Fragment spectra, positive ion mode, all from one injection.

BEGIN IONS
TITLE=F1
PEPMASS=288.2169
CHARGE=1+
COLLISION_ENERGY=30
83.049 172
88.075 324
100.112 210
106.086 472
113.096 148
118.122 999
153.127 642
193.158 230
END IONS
Ion formula C15H30NO4+; adduct and structure open. Observed at 1.0 min.
Annotated peaks: m/z 83.049 C5H7O+ | m/z 113.096 C7H13O+ loss of C8H17NO3 | m/z 153.127 C10H17O+ loss of C5H13NO3 | m/z 193.158 C13H21O+ loss of C2H9NO3

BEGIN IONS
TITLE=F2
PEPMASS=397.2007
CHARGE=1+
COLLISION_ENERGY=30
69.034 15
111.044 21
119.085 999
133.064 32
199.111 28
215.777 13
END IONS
Ion formula C24H29O5+; adduct and structure open. Observed at 1.0 min.
Annotated peaks: m/z 119.085 C9H11+

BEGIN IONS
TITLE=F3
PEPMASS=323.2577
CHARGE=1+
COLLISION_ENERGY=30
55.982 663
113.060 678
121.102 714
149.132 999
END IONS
Ion formula C20H35O3+; adduct and structure open. Observed at 1.0 min.
Possible structures for C20H34O3 [M+H]+ (probability): Cyclooctatin, CC(C)C1CCC2(C)CC3C(CO)CC(O)C3C(C)(O)CC=C12 0.05 | 3,7,11-trimethyl-12-(oxan-2-yloxy)dodeca-1,6,10-trien-3-ol, C=CC(C)(O)CCC=C(C)CCC=C(C)COC1CCCCO1 0.05 | [1-(1-adamantylmethoxy)-2-methylpropyl] 2-methylbutanoate, CCC(C)C(=O)OC(OCC12CC3CC(CC(C3)C1)C2)C(C)C 0.04 | none of these 0.86
Annotated peaks: m/z 113.060 C6H9O2+ | m/z 121.102 C9H13+ | m/z 149.132 C11H17+ loss of C9H18O3

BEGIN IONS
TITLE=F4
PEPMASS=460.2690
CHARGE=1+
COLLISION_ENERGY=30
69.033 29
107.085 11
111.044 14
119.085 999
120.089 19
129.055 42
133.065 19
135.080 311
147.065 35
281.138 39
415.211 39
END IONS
Precursor ion composition C26H38NO6+; no structure assigned. Observed at 1.1 min.
Annotated peaks: m/z 119.085 C9H11+ | m/z 129.055 C6H9O3+ | m/z 135.080 C9H11O+

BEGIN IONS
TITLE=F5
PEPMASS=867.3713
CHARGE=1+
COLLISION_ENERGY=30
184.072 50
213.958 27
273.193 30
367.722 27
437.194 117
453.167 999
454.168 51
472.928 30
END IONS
Unassigned. Observed at 1.1 min.

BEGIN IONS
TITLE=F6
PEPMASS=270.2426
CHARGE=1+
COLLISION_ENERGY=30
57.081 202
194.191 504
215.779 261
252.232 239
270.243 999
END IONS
Ion formula C16H32NO2+; adduct and structure open. Observed at 1.1 min.
Annotated peaks: m/z 194.191 C13H24N+ loss of C3H8O2 | m/z 252.232 C16H30NO+ loss of H2O | m/z 270.243 C16H32NO2+ precursor

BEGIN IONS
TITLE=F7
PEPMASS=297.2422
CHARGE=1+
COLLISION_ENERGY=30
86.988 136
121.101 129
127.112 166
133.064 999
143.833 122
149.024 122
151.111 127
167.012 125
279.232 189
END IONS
Ion formula C18H33O3+; adduct and structure open. Observed at 1.1 min.
Annotated peaks: m/z 121.101 C9H13+ loss of C9H20O3 | m/z 127.112 C8H15O+ loss of C10H18O2 | m/z 133.064 C9H9O+ loss of C9H24O2 | m/z 151.111 C10H15O+ loss of C8H18O2 | m/z 279.232 C18H31O2+ loss of H2O

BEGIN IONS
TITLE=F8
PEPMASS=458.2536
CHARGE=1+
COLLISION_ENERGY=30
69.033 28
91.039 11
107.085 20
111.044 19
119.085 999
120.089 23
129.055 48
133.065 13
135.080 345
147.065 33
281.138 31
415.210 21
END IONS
The ion is best explained as C26H36NO6+. Observed at 1.1 min.
Annotated peaks: m/z 119.085 C9H11+ | m/z 129.055 C6H9O3+ | m/z 135.080 C9H11O+

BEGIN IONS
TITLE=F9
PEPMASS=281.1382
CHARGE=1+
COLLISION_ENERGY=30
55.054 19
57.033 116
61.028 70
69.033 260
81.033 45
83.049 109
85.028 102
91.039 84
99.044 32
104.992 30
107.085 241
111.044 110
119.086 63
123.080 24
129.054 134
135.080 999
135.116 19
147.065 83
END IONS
Ion formula C15H21O5+; adduct and structure open. Observed at 1.1 min.
Possible structures for C15H22O6 [M+H-H2O]+ (probability): Cc1ccc(C2OC(CO)C(O)C(C(O)CO)O2)cc1C 0.27 | Cc1ccc(C2OCC(O)C(C(O)C(O)CO)O2)cc1C 0.09 | Cc1ccc(C2OCC(O)C(C(O)C(O)CO)O2)c(C)c1 0.07 | none of these 0.57
Annotated peaks: m/z 57.033 C3H5O+ | m/z 61.028 C2H5O2+ | m/z 69.033 C4H5O+ | m/z 81.033 C5H5O+ | m/z 83.049 C5H7O+ loss of C10H14O4 | m/z 85.028 C4H5O2+ loss of C11H16O3 | m/z 91.039 C3H7O3+ loss of C12H14O2 | m/z 107.085 C8H11+ loss of C7H10O5 | m/z 111.044 C6H7O2+ loss of C9H14O3 | m/z 119.086 C9H11+ loss of C6H10O5 | m/z 129.054 C6H9O3+ loss of C9H12O2 | m/z 135.080 C9H11O+ loss of C6H10O4 | m/z 147.065 C6H11O4+ loss of C9H10O

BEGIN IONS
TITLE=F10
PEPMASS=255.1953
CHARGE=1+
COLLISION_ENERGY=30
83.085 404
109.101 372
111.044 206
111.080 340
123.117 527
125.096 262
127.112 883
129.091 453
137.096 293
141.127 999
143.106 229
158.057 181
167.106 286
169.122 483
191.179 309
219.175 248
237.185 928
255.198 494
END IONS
Ion formula C15H27O3+; adduct and structure open. Observed at 1.1 min.
Annotated peaks: m/z 83.085 C6H11+ loss of C9H16O3 | m/z 109.101 C8H13+ loss of C7H14O3 | m/z 111.044 C6H7O2+ loss of C9H20O | m/z 111.080 C7H11O+ loss of C8H16O2 | m/z 123.117 C9H15+ loss of C6H12O3 | m/z 125.096 C8H13O+ loss of C7H14O2 | m/z 127.112 C8H15O+ loss of C7H12O2 | m/z 129.091 C7H13O2+ loss of C8H14O | m/z 137.096 C9H13O+ loss of C6H14O2 | m/z 141.127 C9H17O+ loss of C6H10O2 | m/z 143.106 C8H15O2+ loss of C7H12O | m/z 167.106 C10H15O2+ loss of C5H12O | m/z 169.122 C10H17O2+ loss of C5H10O | m/z 191.179 C14H23+ loss of CH2O2 + H2O | m/z 237.185 C15H25O2+ loss of H2O | m/z 255.198 C15H27O3+ precursor

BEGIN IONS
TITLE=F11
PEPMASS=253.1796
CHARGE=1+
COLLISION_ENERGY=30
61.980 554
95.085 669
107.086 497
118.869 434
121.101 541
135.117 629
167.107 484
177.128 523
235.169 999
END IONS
Ion formula C15H25O3+; adduct and structure open. Observed at 1.1 min.
Possible structures for C15H24O3 [M+H]+ (probability): CC1CCC2C(C)(C)OC3OC4(C)CCC1C32O4 0.29 | none of these 0.71
Annotated peaks: m/z 95.085 C7H11+ loss of C8H14O3 | m/z 107.086 C8H11+ loss of C7H14O3 | m/z 121.101 C9H13+ loss of C6H12O3 | m/z 135.117 C10H15+ loss of C5H10O3 | m/z 167.107 C10H15O2+ loss of C5H10O | m/z 177.128 C12H17O+ loss of C3H8O2 | m/z 235.169 C15H23O2+ loss of H2O

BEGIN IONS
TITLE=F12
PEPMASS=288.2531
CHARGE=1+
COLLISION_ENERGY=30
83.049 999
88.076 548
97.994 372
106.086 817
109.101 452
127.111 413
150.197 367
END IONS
Ion formula C16H34NO3+; adduct and structure open. Observed at 1.1 min.
Possible structures for C16H33NO3 [M+H]+ (probability): Lauryl diethanolamide, CCCCCCCCCCCC(=O)N(CCO)CCO 0.45 | none of these 0.55
Annotated peaks: m/z 83.049 C5H7O+ | m/z 88.076 C4H10NO+ | m/z 106.086 C4H12NO2+ loss of C12H22O | m/z 109.101 C8H13+ loss of C8H21NO3 | m/z 127.111 C8H15O+ loss of C8H19NO2

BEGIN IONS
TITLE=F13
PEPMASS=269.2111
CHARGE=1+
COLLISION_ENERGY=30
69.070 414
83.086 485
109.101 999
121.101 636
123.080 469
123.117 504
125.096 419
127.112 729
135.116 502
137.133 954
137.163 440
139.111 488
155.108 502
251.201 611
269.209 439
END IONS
Best ion formula, uncertain: C16H29O3+. Observed at 1.1 min.
Annotated peaks: m/z 69.070 C5H9+ | m/z 83.086 C6H11+ loss of C10H18O3 | m/z 109.101 C8H13+ loss of C8H16O3 | m/z 121.101 C9H13+ loss of C7H16O3 | m/z 123.080 C8H11O+ loss of C8H18O2 | m/z 123.117 C9H15+ loss of C7H14O3 | m/z 125.096 C8H13O+ loss of C8H16O2 | m/z 127.112 C8H15O+ loss of C8H14O2 | m/z 135.116 C10H15+ loss of C6H14O3 | m/z 137.133 C10H17+ loss of C6H12O3 | m/z 139.111 C9H15O+ loss of C7H14O2 | m/z 269.209 C16H29O3+ precursor

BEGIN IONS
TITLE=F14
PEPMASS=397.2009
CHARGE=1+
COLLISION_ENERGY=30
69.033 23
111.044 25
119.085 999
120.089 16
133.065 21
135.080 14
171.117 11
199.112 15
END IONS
Ion formula C24H29O5+; adduct and structure open. Observed at 1.1 min.
Annotated peaks: m/z 119.085 C9H11+

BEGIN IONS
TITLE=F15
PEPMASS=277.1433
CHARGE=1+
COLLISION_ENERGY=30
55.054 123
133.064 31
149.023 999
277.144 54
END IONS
Ion formula C16H21O4+; adduct and structure open. Observed at 1.1 min.
Annotated peaks: m/z 55.054 C4H7+ | m/z 149.023 C8H5O3+ loss of C8H16O | m/z 277.144 C16H21O4+ precursor

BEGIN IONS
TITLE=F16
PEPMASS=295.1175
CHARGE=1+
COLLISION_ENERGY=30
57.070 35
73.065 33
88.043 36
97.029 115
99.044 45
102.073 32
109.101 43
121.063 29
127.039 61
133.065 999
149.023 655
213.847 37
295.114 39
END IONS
Ion formula C15H19O6+; adduct and structure open. Observed at 1.2 min.
Annotated peaks: m/z 97.029 C5H5O2+ loss of C10H14O4 | m/z 99.044 C5H7O2+ loss of C10H12O4 | m/z 109.101 C8H13+ loss of C7H6O6 | m/z 127.039 C6H7O3+ loss of C9H12O3 | m/z 133.065 C9H9O+ loss of C6H10O5 | m/z 149.023 C8H5O3+ loss of C7H14O3

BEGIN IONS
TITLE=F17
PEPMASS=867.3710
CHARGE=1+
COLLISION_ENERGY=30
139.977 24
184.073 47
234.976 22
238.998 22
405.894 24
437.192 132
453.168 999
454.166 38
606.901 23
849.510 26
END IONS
Not annotated. Observed at 1.2 min.

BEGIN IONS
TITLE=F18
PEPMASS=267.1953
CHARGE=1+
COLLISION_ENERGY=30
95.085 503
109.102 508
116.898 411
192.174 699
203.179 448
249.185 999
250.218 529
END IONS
Ion formula C16H27O3+; adduct and structure open. Observed at 1.2 min.
Annotated peaks: m/z 95.085 C7H11+ loss of C9H16O3 | m/z 109.102 C8H13+ loss of C8H14O3 | m/z 203.179 C15H23+ loss of CH2O2 + H2O | m/z 249.185 C16H25O2+ loss of H2O

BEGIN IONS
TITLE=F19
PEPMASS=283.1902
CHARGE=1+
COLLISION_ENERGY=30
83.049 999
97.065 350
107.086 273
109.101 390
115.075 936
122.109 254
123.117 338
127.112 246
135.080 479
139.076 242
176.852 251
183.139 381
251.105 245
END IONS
Ion formula C16H27O4+; adduct and structure open. Observed at 1.2 min.
Annotated peaks: m/z 83.049 C5H7O+ | m/z 97.065 C6H9O+ loss of C10H18O3 | m/z 107.086 C8H11+ loss of C8H16O4 | m/z 109.101 C8H13+ loss of C8H14O4 | m/z 115.075 C6H11O2+ loss of C10H16O2 | m/z 123.117 C9H15+ loss of C7H12O4 | m/z 127.112 C8H15O+ loss of C8H12O3 | m/z 135.080 C9H11O+ loss of C7H16O3

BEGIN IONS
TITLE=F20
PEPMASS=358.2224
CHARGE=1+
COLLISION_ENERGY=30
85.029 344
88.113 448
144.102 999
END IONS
Ion formula C18H32NO6+; adduct and structure open. Observed at 1.2 min.
Annotated peaks: m/z 85.029 C4H5O2+ | m/z 88.113 C5H14N+ | m/z 144.102 C7H14NO2+

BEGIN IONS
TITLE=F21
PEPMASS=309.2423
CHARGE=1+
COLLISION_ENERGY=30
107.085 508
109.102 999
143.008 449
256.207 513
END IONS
Ion formula C19H33O3+; adduct and structure open. Observed at 1.2 min.
Possible structures for C19H32O3 [M+H]+ (probability): 1,3-bis[(4-methylcyclohex-3-en-1-yl)methoxy]propan-2-ol, CC1=CCC(COCC(O)COCC2CC=C(C)CC2)CC1 0.11 | none of these 0.89
Annotated peaks: m/z 107.085 C8H11+ | m/z 109.102 C8H13+

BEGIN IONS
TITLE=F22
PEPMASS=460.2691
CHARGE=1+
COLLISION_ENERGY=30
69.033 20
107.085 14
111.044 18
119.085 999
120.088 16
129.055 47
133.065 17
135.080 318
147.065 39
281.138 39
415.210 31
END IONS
Formula only (level 4): ion C26H38NO6+; adduct uncertain. Observed at 1.3 min.
Annotated peaks: m/z 119.085 C9H11+ | m/z 129.055 C6H9O3+ | m/z 135.080 C9H11O+

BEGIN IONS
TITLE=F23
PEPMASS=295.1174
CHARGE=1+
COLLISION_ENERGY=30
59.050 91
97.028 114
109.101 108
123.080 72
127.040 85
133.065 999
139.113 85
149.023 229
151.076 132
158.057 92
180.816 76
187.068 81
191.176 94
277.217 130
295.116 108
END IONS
Ion formula C15H19O6+; adduct and structure open. Observed at 1.3 min.
Annotated peaks: m/z 59.050 C3H7O+ | m/z 97.028 C5H5O2+ loss of C10H14O4 | m/z 109.101 C8H13+ loss of C7H6O6 | m/z 123.080 C8H11O+ loss of C7H8O5 | m/z 127.040 C6H7O3+ loss of C9H12O3 | m/z 133.065 C9H9O+ loss of C6H10O5 | m/z 149.023 C8H5O3+ loss of C7H14O3 | m/z 151.076 C9H11O2+ loss of C6H8O4 | m/z 295.116 C15H19O6+ precursor

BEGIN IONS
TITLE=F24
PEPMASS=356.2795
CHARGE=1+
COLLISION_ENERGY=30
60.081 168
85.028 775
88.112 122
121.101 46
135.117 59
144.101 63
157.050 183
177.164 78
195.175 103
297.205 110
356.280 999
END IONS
Fragments are those of a acylcarnitine. Mass fits CAR 13:1, C20H37NO4, as [M+H]+. Observed at 1.3 min.
Annotated peaks: m/z 60.081 C3H10N+ | m/z 85.028 C4H5O2+ | m/z 88.112 C5H14N+ | m/z 121.101 C9H13+ | m/z 135.117 C10H15+ | m/z 144.101 C7H14NO2+ | m/z 157.050 C7H9O4+ loss of C13H29N | m/z 177.164 C13H21+ loss of C7H17NO4 | m/z 297.205 C17H29O4+ loss of C3H9N | m/z 356.280 C20H38NO4+ precursor

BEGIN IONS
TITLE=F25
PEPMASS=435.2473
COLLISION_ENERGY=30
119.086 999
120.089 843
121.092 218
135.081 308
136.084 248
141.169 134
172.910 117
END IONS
Not annotated. Observed at 1.3 min.

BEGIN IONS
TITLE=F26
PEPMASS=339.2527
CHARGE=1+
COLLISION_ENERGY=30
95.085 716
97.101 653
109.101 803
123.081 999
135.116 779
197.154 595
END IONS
Ion formula C20H35O4+; adduct and structure open. Observed at 1.3 min.
Annotated peaks: m/z 95.085 C7H11+ | m/z 97.101 C7H13+ | m/z 109.101 C8H13+ | m/z 123.081 C8H11O+ | m/z 135.116 C10H15+

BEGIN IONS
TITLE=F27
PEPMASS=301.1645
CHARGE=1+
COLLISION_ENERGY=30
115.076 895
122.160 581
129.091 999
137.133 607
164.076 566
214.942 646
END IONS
Ion formula C15H25O6+; adduct and structure open. Another ion of the same compound would help confirm this. Observed at 1.3 min.
Annotated peaks: m/z 115.076 C6H11O2+ loss of C9H14O4 | m/z 129.091 C7H13O2+ loss of C8H12O4 | m/z 137.133 C10H17+ loss of C5H8O6

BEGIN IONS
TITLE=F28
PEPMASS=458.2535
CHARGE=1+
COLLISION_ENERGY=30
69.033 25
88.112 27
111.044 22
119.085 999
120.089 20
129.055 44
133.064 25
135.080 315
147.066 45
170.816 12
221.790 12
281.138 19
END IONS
The ion is best explained as C26H36NO6+. Observed at 1.3 min.
Annotated peaks: m/z 119.085 C9H11+ | m/z 129.055 C6H9O3+ | m/z 135.080 C9H11O+ | m/z 147.066 C6H11O4+

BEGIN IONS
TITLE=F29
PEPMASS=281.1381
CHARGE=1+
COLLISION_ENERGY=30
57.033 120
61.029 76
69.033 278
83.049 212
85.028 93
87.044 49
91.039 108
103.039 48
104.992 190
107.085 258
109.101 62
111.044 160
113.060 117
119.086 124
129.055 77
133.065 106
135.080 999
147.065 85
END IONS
Ion formula C15H21O5+; adduct and structure open. Observed at 1.3 min.
Possible structures for C15H22O6 [M+H-H2O]+ (probability): Cc1ccc(C2OC(CO)C(O)C(C(O)CO)O2)cc1C 0.27 | Cc1ccc(C2OCC(O)C(C(O)C(O)CO)O2)cc1C 0.09 | Cc1ccc(C2OCC(O)C(C(O)C(O)CO)O2)c(C)c1 0.07 | none of these 0.57
Annotated peaks: m/z 57.033 C3H5O+ | m/z 61.029 C2H5O2+ | m/z 69.033 C4H5O+ | m/z 83.049 C5H7O+ loss of C10H14O4 | m/z 85.028 C4H5O2+ loss of C11H16O3 | m/z 87.044 C4H7O2+ loss of C11H14O3 | m/z 91.039 C3H7O3+ loss of C12H14O2 | m/z 103.039 C4H7O3+ loss of C11H14O2 | m/z 107.085 C8H11+ loss of C7H10O5 | m/z 109.101 C8H13+ loss of C7H8O5 | m/z 111.044 C6H7O2+ loss of C9H14O3 | m/z 113.060 C6H9O2+ loss of C9H12O3 | m/z 119.086 C9H11+ loss of C6H10O5 | m/z 129.055 C6H9O3+ loss of C9H12O2 | m/z 133.065 C9H9O+ loss of C6H12O4 | m/z 135.080 C9H11O+ loss of C6H10O4 | m/z 147.065 C6H11O4+ loss of C9H10O

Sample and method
Organism or sample type: Caenorhabditis elegans
Mass spectrometer: Thermo Orbitrap ID-X Tribrid
Medium: NGM plates with OP50, 51 mM NaCl
Time: day 1 adult
Genotype: wild type
Material: whole worms (day 1 adults)
Method: positive mode lipidomics, C18
Sample: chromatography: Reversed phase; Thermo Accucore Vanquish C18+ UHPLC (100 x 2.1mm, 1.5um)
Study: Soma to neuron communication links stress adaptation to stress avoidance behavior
